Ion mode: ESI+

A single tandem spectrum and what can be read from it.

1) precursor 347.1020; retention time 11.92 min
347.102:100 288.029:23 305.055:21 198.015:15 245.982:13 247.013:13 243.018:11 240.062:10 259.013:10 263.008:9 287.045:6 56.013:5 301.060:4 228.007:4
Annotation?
Oryzalin, CCCN(CCC)c1c([N+](=O)[O-])cc(S(N)(=O)=O)cc1[N+](=O)[O-]; C12H18N4O6S, [M+H]+. No standard was run. Likely class: Benzene and substituted derivatives.
Chance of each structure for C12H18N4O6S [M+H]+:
  Oryzalin, CCCN(CCC)c1c([N+](=O)[O-])cc(S(N)(=O)=O)cc1[N+](=O)[O-], p=1.00
  not listed, p=0.00
